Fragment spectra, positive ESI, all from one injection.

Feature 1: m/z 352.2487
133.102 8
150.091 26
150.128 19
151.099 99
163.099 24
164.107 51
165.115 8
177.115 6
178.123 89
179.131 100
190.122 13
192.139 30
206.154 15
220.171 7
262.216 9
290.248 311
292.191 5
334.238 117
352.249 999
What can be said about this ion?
Composition C20H34NO4+; not identified further. Observed at 8.2 min.
Peak formulas, by exact mass: 150.091 = C9H12NO+ | 150.128 = C10H16N+ | 151.099 = C9H13NO+• | 164.107 = C10H14NO+ | 178.123 = C11H16NO+ | 179.131 = C11H17NO+• | 190.122 = C12H16NO+ | 192.139 = C12H18NO+ | 206.154 = C13H20NO+ | 290.248 = C19H32NO+ (loss of CH2O3) | 334.238 = C20H32NO3+ (loss of H2O) | 352.249 = precursor

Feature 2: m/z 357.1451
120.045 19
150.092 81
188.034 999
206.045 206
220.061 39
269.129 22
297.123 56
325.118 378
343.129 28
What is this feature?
Best ion formula, uncertain: C19H21N2O5+. Observed at 8.2 min.
Peak formulas, by exact mass: 150.092 = C9H12NO+ | 188.034 = C10H6NO3+ | 206.045 = C10H8NO4+ | 297.123 = C17H17N2O3+ (loss of C2H4O2) | 325.118 = C18H17N2O4+ (loss of CH4O)

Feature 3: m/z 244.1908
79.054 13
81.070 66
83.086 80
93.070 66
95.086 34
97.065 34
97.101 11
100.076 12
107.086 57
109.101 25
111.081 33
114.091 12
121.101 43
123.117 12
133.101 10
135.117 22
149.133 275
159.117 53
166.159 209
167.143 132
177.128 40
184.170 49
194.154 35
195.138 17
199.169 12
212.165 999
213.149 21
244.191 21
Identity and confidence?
Likely formula C13H25NO3 ([M+H]+, ion C13H26NO3+). Class: Fatty Acyls. Observed at 8.3 min.
Peak formulas, by exact mass: 81.070 = C6H9+ | 83.086 = C6H11+ | 93.070 = C7H9+ | 107.086 = C8H11+ | 121.101 = C9H13+ | 149.133 = C11H17+ (loss of C2H9NO3) | 159.117 = C12H15+ (loss of CH11NO3) | 166.159 = C11H20N+ (loss of C2H6O3) | 167.143 = C11H19O+ (loss of C2H7NO2) | 184.170 = C11H22NO+ (loss of C2H4O2) | 212.165 = C12H22NO2+ (loss of CH4O) | 244.191 = precursor

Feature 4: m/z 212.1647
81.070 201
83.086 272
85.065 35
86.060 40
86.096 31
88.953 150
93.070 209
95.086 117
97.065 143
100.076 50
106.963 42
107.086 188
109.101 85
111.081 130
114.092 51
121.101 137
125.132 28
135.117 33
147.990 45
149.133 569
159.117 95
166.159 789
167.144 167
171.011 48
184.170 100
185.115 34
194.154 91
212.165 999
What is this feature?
Composition C12H22NO2+; not identified further. Observed at 8.3 min.
Peak formulas, by exact mass: 81.070 = C6H9+ | 83.086 = C6H11+ | 85.065 = C5H9O+ | 86.060 = C4H8NO+ | 93.070 = C7H9+ | 95.086 = C7H11+ | 97.065 = C6H9O+ | 100.076 = C5H10NO+ | 107.086 = C8H11+ | 109.101 = C8H13+ | 111.081 = C7H11O+ | 114.092 = C6H12NO+ (loss of C6H10O) | 121.101 = C9H13+ (loss of C3H9NO2) | 135.117 = C10H15+ (loss of C2H7NO2) | 149.133 = C11H17+ (loss of CH5NO2) | 159.117 = C12H15+ (loss of 2 H2O + NH3) | 166.159 = C11H20N+ (loss of CH2O2) | 167.144 = C11H19O+ (loss of CH3NO) | 184.170 = C11H22NO+ (loss of CO) | 194.154 = C12H20NO+ (loss of H2O) | 212.165 = precursor

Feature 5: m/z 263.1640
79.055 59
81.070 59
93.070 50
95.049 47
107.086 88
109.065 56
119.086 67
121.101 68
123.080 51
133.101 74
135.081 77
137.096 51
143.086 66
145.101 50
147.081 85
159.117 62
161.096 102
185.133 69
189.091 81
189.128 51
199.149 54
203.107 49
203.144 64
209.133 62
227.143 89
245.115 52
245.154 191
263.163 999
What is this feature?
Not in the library, but it fragments like Damsin (C=C1C(=O)OC2C1CCC(C)C1CCC(=O)C12C) offset by +14.0157 = +CH2. Formula C16H22O3, [M+H]+. The link is tentative. Observed at 8.3 min.
Peak formulas, by exact mass: 79.055 = C6H7+ | 81.070 = C6H9+ | 93.070 = C7H9+ | 107.086 = C8H11+ | 109.065 = C7H9O+ | 119.086 = C9H11+ | 121.101 = C9H13+ | 123.080 = C8H11O+ | 133.101 = C10H13+ | 135.081 = C9H11O+ | 137.096 = C9H13O+ | 143.086 = C11H11+ | 145.101 = C11H13+ | 147.081 = C10H11O+ | 159.117 = C12H15+ | 161.096 = C11H13O+ | 185.133 = C14H17+ (loss of C2H6O3) | 189.091 = C12H13O2+ (loss of C4H10O) | 189.128 = C13H17O+ (loss of C3H6O2) | 199.149 = C15H19+ (loss of CH2O2 + H2O) | 203.107 = C13H15O2+ (loss of C3H8O) | 203.144 = C14H19O+ (loss of C2H4O2) | 209.133 = C16H17+ (loss of 3 H2O) | 227.143 = C16H19O+ (loss of 2 H2O) | 245.154 = C16H21O2+ (loss of H2O) | 263.163 = precursor

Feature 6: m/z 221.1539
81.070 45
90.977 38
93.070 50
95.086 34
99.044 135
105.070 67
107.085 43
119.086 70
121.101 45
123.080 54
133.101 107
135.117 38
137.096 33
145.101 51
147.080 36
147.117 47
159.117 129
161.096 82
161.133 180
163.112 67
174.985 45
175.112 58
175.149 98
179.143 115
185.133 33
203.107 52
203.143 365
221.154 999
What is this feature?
Composition C14H21O2+; not identified further. Observed at 8.4 min.
Peak formulas, by exact mass: 81.070 = C6H9+ | 93.070 = C7H9+ | 95.086 = C7H11+ | 99.044 = C5H7O2+ | 105.070 = C8H9+ | 107.085 = C8H11+ | 119.086 = C9H11+ | 121.101 = C9H13+ | 123.080 = C8H11O+ (loss of C6H10O) | 133.101 = C10H13+ (loss of C4H8O2) | 135.117 = C10H15+ (loss of C4H6O2) | 137.096 = C9H13O+ (loss of C5H8O) | 145.101 = C11H13+ (loss of C3H8O2) | 147.080 = C10H11O+ (loss of C4H10O) | 147.117 = C11H15+ (loss of C3H6O2) | 159.117 = C12H15+ (loss of C2H6O2) | 161.096 = C11H13O+ (loss of C3H8O) | 161.133 = C12H17+ (loss of C2H4O2) | 163.112 = C11H15O+ (loss of C3H6O) | 175.112 = C12H15O+ (loss of C2H6O) | 175.149 = C13H19+ (loss of CH2O2) | 179.143 = C12H19O+ (loss of C2H2O) | 185.133 = C14H17+ (loss of 2 H2O) | 203.143 = C14H19O+ (loss of H2O) | 221.154 = precursor

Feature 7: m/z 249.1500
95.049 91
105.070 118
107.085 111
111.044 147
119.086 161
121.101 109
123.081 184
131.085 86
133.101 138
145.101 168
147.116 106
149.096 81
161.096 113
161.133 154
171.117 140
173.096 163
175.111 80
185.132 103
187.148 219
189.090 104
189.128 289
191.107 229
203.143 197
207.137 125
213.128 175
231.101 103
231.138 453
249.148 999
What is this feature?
Likely formula C15H20O3 ([M+H]+, ion C15H21O3+). Class: Prenol lipids. Observed at 8.4 min.
Peak formulas, by exact mass: 95.049 = C6H7O+ | 105.070 = C8H9+ | 107.085 = C8H11+ | 111.044 = C6H7O2+ | 119.086 = C9H11+ | 121.101 = C9H13+ | 123.081 = C8H11O+ | 131.085 = C10H11+ | 133.101 = C10H13+ | 145.101 = C11H13+ | 147.116 = C11H15+ | 149.096 = C10H13O+ | 161.096 = C11H13O+ (loss of C4H8O2) | 161.133 = C12H17+ (loss of C3H4O3) | 171.117 = C13H15+ (loss of C2H6O3) | 173.096 = C12H13O+ (loss of C3H8O2) | 175.111 = C12H15O+ (loss of C3H6O2) | 185.132 = C14H17+ (loss of CH2O2 + H2O) | 187.148 = C14H19+ (loss of CH2O3) | 189.128 = C13H17O+ (loss of C2H4O2) | 191.107 = C12H15O2+ (loss of C3H6O) | 203.143 = C14H19O+ (loss of CH2O2) | 207.137 = C13H19O2+ (loss of C2H2O) | 213.128 = C15H17O+ (loss of 2 H2O) | 231.138 = C15H19O2+ (loss of H2O) | 249.148 = precursor

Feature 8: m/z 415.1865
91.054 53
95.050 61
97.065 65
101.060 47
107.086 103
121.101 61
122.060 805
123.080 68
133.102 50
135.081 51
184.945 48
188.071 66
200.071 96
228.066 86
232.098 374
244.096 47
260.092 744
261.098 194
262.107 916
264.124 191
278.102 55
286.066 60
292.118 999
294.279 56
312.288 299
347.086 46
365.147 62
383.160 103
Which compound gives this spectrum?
Likely formula C22H26N2O6 ([M+H]+, ion C22H27N2O6+). Observed at 8.4 min.
Peak formulas, by exact mass: 91.054 = C7H7+ | 95.050 = C6H7O+ | 97.065 = C6H9O+ | 101.060 = C5H9O2+ | 107.086 = C8H11+ | 121.101 = C9H13+ | 122.060 = C7H8NO+ | 123.080 = C8H11O+ | 133.102 = C10H13+ | 135.081 = C9H11O+ | 188.071 = C11H10NO2+ | 200.071 = C12H10NO2+ | 228.066 = C13H10NO3+ | 232.098 = C13H14NO3+ | 244.096 = C14H14NO3+ | 260.092 = C14H14NO4+ | 262.107 = C14H16NO4+ | 264.124 = C14H18NO4+ | 278.102 = C14H16NO5+ | 292.118 = C15H18NO5+ | 383.160 = C21H23N2O5+ (loss of CH4O)

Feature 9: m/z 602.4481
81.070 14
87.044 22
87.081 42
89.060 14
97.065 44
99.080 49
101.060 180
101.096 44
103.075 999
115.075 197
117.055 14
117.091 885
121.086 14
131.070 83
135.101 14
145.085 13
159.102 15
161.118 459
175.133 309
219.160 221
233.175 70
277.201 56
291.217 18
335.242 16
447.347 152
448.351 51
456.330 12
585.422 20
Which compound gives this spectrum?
Likely formula C29H60O11 ([M+NH4]+, ion C29H64NO11+). Observed at 8.4 min.
Peak formulas, by exact mass: 87.081 = C5H11O+ | 97.065 = C6H9O+ | 99.080 = C6H11O+ | 101.060 = C5H9O2+ | 101.096 = C6H13O+ | 103.075 = C5H11O2+ | 115.075 = C6H11O2+ | 117.091 = C6H13O2+ | 131.070 = C6H11O3+ | 161.118 = C8H17O3+ | 175.133 = C9H19O3+ | 219.160 = C11H23O4+ | 233.175 = C12H25O4+ | 277.201 = C14H29O5+

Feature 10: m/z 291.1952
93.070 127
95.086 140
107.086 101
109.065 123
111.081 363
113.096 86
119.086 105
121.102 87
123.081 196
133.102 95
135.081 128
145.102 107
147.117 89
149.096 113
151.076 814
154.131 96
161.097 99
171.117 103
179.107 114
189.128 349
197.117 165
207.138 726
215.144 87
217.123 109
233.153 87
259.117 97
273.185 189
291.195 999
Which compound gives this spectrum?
Composition C18H27O3+; not identified further. Observed at 8.5 min.
Peak formulas, by exact mass: 93.070 = C7H9+ | 95.086 = C7H11+ | 107.086 = C8H11+ | 109.065 = C7H9O+ | 111.081 = C7H11O+ | 113.096 = C7H13O+ | 119.086 = C9H11+ | 121.102 = C9H13+ | 123.081 = C8H11O+ | 133.102 = C10H13+ | 135.081 = C9H11O+ | 145.102 = C11H13+ | 147.117 = C11H15+ | 149.096 = C10H13O+ | 151.076 = C9H11O2+ | 161.097 = C11H13O+ | 171.117 = C13H15+ | 179.107 = C11H15O2+ | 189.128 = C13H17O+ | 197.117 = C11H17O3+ (loss of C7H10) | 207.138 = C13H19O2+ (loss of C5H8O) | 215.144 = C15H19O+ (loss of C3H8O2) | 217.123 = C14H17O2+ (loss of C4H10O) | 233.153 = C15H21O2+ (loss of C3H6O) | 273.185 = C18H25O2+ (loss of H2O) | 291.195 = precursor

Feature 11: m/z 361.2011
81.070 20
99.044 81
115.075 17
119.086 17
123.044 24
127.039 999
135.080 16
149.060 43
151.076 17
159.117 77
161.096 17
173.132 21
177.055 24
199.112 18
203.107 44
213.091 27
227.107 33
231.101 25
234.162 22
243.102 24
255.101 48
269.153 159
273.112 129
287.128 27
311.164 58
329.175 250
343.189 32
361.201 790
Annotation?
Composition C21H29O5+; not identified further. Observed at 8.5 min.
Peak formulas, by exact mass: 99.044 = C5H7O2+ | 127.039 = C6H7O3+ | 149.060 = C9H9O2+ | 159.117 = C12H15+ | 203.107 = C13H15O2+ | 269.153 = C18H21O2+ (loss of C3H8O3) | 273.112 = C16H17O4+ (loss of C5H12O) | 311.164 = C20H23O3+ (loss of CH6O2) | 329.175 = C20H25O4+ (loss of CH4O) | 361.201 = precursor

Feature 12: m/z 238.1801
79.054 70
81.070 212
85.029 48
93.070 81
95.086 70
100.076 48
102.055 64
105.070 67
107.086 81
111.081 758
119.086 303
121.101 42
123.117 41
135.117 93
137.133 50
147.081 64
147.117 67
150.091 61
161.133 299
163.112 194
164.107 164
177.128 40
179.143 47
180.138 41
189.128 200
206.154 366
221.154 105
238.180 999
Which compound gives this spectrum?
Composition C14H24NO2+; not identified further. Observed at 8.5 min.
Peak formulas, by exact mass: 79.054 = C6H7+ | 81.070 = C6H9+ | 85.029 = C4H5O2+ | 93.070 = C7H9+ | 95.086 = C7H11+ | 100.076 = C5H10NO+ | 102.055 = C4H8NO2+ | 105.070 = C8H9+ | 107.086 = C8H11+ | 111.081 = C7H11O+ | 119.086 = C9H11+ | 121.101 = C9H13+ | 123.117 = C9H15+ | 135.117 = C10H15+ | 137.133 = C10H17+ | 147.117 = C11H15+ (loss of C3H9NO2) | 150.091 = C9H12NO+ (loss of C5H12O) | 161.133 = C12H17+ (loss of C2H7NO2) | 163.112 = C11H15O+ (loss of C3H9NO) | 164.107 = C10H14NO+ (loss of C4H10O) | 177.128 = C12H17O+ (loss of C2H7NO) | 179.143 = C12H19O+ (loss of C2H5NO) | 180.138 = C11H18NO+ (loss of C3H6O) | 189.128 = C13H17O+ (loss of CH7NO) | 206.154 = C13H20NO+ (loss of CH4O) | 221.154 = C14H21O2+ (loss of NH3) | 238.180 = precursor

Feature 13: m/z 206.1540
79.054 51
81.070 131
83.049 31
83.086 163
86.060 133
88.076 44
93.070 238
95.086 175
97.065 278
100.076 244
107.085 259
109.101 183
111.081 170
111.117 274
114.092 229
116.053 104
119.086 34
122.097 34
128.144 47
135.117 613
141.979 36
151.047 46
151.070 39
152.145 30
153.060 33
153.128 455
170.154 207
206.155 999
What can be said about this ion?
Composition C13H20NO+; not identified further. Observed at 8.5 min.
Peak formulas, by exact mass: 79.054 = C6H7+ | 81.070 = C6H9+ | 83.049 = C5H7O+ | 83.086 = C6H11+ | 86.060 = C4H8NO+ | 88.076 = C4H10NO+ | 93.070 = C7H9+ | 95.086 = C7H11+ | 97.065 = C6H9O+ | 100.076 = C5H10NO+ | 107.085 = C8H11+ (loss of C5H9NO) | 109.101 = C8H13+ (loss of C5H7NO) | 111.081 = C7H11O+ (loss of C6H9N) | 111.117 = C8H15+ (loss of C5H5NO) | 114.092 = C6H12NO+ (loss of C7H8) | 119.086 = C9H11+ (loss of C4H9NO) | 122.097 = C8H12N+ (loss of C5H8O) | 135.117 = C10H15+ (loss of C3H5NO) | 153.128 = C10H17O+ (loss of C3H3N) | 206.155 = precursor

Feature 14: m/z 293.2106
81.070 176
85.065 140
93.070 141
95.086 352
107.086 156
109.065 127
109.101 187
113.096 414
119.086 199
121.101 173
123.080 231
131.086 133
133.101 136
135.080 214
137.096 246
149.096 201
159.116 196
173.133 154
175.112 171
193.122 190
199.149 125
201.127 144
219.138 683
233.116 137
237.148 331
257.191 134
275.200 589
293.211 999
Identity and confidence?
Composition C18H29O3+; not identified further. Observed at 8.5 min.
Peak formulas, by exact mass: 81.070 = C6H9+ | 85.065 = C5H9O+ | 93.070 = C7H9+ | 95.086 = C7H11+ | 107.086 = C8H11+ | 109.065 = C7H9O+ | 109.101 = C8H13+ | 113.096 = C7H13O+ | 119.086 = C9H11+ | 121.101 = C9H13+ | 123.080 = C8H11O+ | 131.086 = C10H11+ | 133.101 = C10H13+ | 135.080 = C9H11O+ | 137.096 = C9H13O+ | 149.096 = C10H13O+ | 159.116 = C12H15+ | 173.133 = C13H17+ | 175.112 = C12H15O+ | 193.122 = C12H17O2+ | 199.149 = C15H19+ (loss of C3H10O3) | 219.138 = C14H19O2+ (loss of C4H10O) | 237.148 = C14H21O3+ (loss of C4H8) | 257.191 = C18H25O+ (loss of 2 H2O) | 275.200 = C18H27O2+ (loss of H2O) | 293.211 = precursor

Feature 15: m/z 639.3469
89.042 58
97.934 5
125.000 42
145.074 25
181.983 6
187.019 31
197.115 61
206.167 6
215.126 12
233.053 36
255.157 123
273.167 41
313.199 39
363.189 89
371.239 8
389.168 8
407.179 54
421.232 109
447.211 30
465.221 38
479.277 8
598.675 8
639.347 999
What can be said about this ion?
No annotation. Observed at 8.6 min.

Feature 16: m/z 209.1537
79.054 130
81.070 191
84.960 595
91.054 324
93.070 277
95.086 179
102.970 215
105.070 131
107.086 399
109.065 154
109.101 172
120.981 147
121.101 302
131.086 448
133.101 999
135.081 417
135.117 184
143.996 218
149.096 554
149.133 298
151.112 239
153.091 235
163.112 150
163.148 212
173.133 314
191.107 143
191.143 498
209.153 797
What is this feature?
Composition C13H21O2+; not identified further. Observed at 8.6 min.
Peak formulas, by exact mass: 79.054 = C6H7+ | 81.070 = C6H9+ | 91.054 = C7H7+ | 93.070 = C7H9+ | 95.086 = C7H11+ | 105.070 = C8H9+ | 107.086 = C8H11+ | 109.065 = C7H9O+ | 109.101 = C8H13+ | 121.101 = C9H13+ (loss of C4H8O2) | 131.086 = C10H11+ (loss of C3H10O2) | 133.101 = C10H13+ (loss of C3H8O2) | 135.081 = C9H11O+ (loss of C4H10O) | 135.117 = C10H15+ (loss of C3H6O2) | 149.096 = C10H13O+ (loss of C3H8O) | 149.133 = C11H17+ (loss of C2H4O2) | 151.112 = C10H15O+ (loss of C3H6O) | 153.091 = C9H13O2+ (loss of C4H8) | 163.112 = C11H15O+ (loss of C2H6O) | 163.148 = C12H19+ (loss of CH2O2) | 173.133 = C13H17+ (loss of 2 H2O) | 191.143 = C13H19O+ (loss of H2O) | 209.153 = precursor

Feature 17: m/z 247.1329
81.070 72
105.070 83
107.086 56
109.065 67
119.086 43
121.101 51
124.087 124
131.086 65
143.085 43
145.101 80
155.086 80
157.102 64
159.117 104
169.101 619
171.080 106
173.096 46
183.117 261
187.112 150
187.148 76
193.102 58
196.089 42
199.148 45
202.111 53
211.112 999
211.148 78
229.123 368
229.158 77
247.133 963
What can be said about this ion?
Composition C15H19O3+; not identified further. Observed at 8.6 min.
Peak formulas, by exact mass: 81.070 = C6H9+ | 105.070 = C8H9+ | 107.086 = C8H11+ | 109.065 = C7H9O+ | 119.086 = C9H11+ | 121.101 = C9H13+ | 131.086 = C10H11+ | 143.085 = C11H11+ | 145.101 = C11H13+ | 155.086 = C12H11+ (loss of C3H8O3) | 157.102 = C12H13+ (loss of C3H6O3) | 159.117 = C12H15+ (loss of C3H4O3) | 169.101 = C13H13+ (loss of C2H6O3) | 171.080 = C12H11O+ (loss of C3H8O2) | 173.096 = C12H13O+ (loss of C3H6O2) | 183.117 = C14H15+ (loss of CH2O2 + H2O) | 187.112 = C13H15O+ (loss of C2H4O2) | 193.102 = C15H13+ (loss of 3 H2O) | 211.112 = C15H15O+ (loss of 2 H2O) | 229.123 = C15H17O2+ (loss of H2O) | 247.133 = precursor

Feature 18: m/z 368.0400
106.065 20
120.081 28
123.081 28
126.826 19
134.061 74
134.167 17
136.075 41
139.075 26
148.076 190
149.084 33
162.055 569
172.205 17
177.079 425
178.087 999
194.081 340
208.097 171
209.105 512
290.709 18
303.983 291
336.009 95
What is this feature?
No annotation. Observed at 8.6 min.

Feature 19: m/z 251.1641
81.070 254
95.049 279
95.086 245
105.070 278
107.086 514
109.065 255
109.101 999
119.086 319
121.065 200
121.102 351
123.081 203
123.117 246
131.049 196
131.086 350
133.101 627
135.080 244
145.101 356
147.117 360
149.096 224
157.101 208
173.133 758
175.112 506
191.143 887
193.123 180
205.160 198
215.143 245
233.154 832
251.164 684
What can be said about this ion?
Likely formula C15H22O3 ([M+H]+, ion C15H23O3+). Observed at 8.6 min.
Peak formulas, by exact mass: 81.070 = C6H9+ | 95.049 = C6H7O+ | 95.086 = C7H11+ | 105.070 = C8H9+ | 107.086 = C8H11+ | 109.065 = C7H9O+ | 109.101 = C8H13+ | 119.086 = C9H11+ | 121.065 = C8H9O+ | 121.102 = C9H13+ | 123.081 = C8H11O+ | 123.117 = C9H15+ | 131.049 = C9H7O+ | 131.086 = C10H11+ | 133.101 = C10H13+ | 135.080 = C9H11O+ | 145.101 = C11H13+ | 147.117 = C11H15+ | 149.096 = C10H13O+ | 157.101 = C12H13+ (loss of C3H10O3) | 173.133 = C13H17+ (loss of C2H6O3) | 175.112 = C12H15O+ (loss of C3H8O2) | 191.143 = C13H19O+ (loss of C2H4O2) | 193.123 = C12H17O2+ (loss of C3H6O) | 205.160 = C14H21O+ (loss of CH2O2) | 215.143 = C15H19O+ (loss of 2 H2O) | 233.154 = C15H21O2+ (loss of H2O) | 251.164 = precursor

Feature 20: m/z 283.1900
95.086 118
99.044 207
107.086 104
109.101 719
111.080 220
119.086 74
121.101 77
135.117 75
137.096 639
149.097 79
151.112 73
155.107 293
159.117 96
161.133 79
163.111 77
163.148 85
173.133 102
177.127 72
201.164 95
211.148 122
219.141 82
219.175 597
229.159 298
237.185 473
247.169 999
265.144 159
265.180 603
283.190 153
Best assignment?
Composition C16H27O4+; not identified further. Observed at 8.6 min.
Peak formulas, by exact mass: 95.086 = C7H11+ | 99.044 = C5H7O2+ | 107.086 = C8H11+ | 109.101 = C8H13+ | 111.080 = C7H11O+ | 119.086 = C9H11+ | 121.101 = C9H13+ | 135.117 = C10H15+ | 137.096 = C9H13O+ | 149.097 = C10H13O+ | 151.112 = C10H15O+ | 155.107 = C9H15O2+ | 161.133 = C12H17+ | 163.111 = C11H15O+ | 163.148 = C12H19+ | 173.133 = C13H17+ | 177.127 = C12H17O+ | 201.164 = C15H21+ (loss of CH6O4) | 211.148 = C16H19+ (loss of H8O4) | 219.175 = C15H23O+ (loss of CH2O2 + H2O) | 229.159 = C16H21O+ (loss of 3 H2O) | 237.185 = C15H25O2+ (loss of CH2O2) | 247.169 = C16H23O2+ (loss of 2 H2O) | 265.180 = C16H25O3+ (loss of H2O) | 283.190 = precursor

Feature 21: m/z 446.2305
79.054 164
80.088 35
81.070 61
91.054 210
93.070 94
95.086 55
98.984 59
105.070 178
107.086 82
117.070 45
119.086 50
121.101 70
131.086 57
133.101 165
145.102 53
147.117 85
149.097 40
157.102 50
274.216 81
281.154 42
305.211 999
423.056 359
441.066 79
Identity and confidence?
Lipid: LPE 16:4 (C21H36NO7P, [M+H]+). Observed at 8.7 min.
Peak formulas, by exact mass: 79.054 = C6H7+ | 81.070 = C6H9+ | 91.054 = C7H7+ | 93.070 = C7H9+ | 95.086 = C7H11+ | 98.984 = H4O4P+ | 105.070 = C8H9+ | 107.086 = C8H11+ | 117.070 = C9H9+ | 119.086 = C9H11+ | 121.101 = C9H13+ | 131.086 = C10H11+ | 133.101 = C10H13+ | 145.102 = C11H13+ | 147.117 = C11H15+ | 149.097 = C10H13O+ | 157.102 = C12H13+ | 274.216 = C18H28NO+ | 281.154 = C19H21O2+ | 305.211 = C19H29O3+

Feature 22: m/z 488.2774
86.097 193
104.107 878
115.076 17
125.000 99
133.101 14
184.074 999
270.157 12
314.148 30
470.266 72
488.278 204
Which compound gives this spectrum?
Level 3: LPC 16:4 | C24H42NO7P | [M+H]+. Double-bond position and branching are not determined. Observed at 8.7 min.
Peak formulas, by exact mass: 86.097 = C5H12N+ | 104.107 = C5H14NO+ | 125.000 = C2H6O4P+ | 184.074 = C5H15NO4P+ | 470.266 = C24H41NO6P+ (loss of H2O) | 488.278 = precursor

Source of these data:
Source: Pseudo-nitzschia delicatissima
Mass spectrometer: Q-Exactive
Study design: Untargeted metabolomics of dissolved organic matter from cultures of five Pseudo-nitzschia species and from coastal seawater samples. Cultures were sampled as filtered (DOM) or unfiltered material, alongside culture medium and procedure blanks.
Run details: extract: filtered (DOM); material: culture dissolved organic matter
Project: Pseudonitzschia Metabolomes
MassIVE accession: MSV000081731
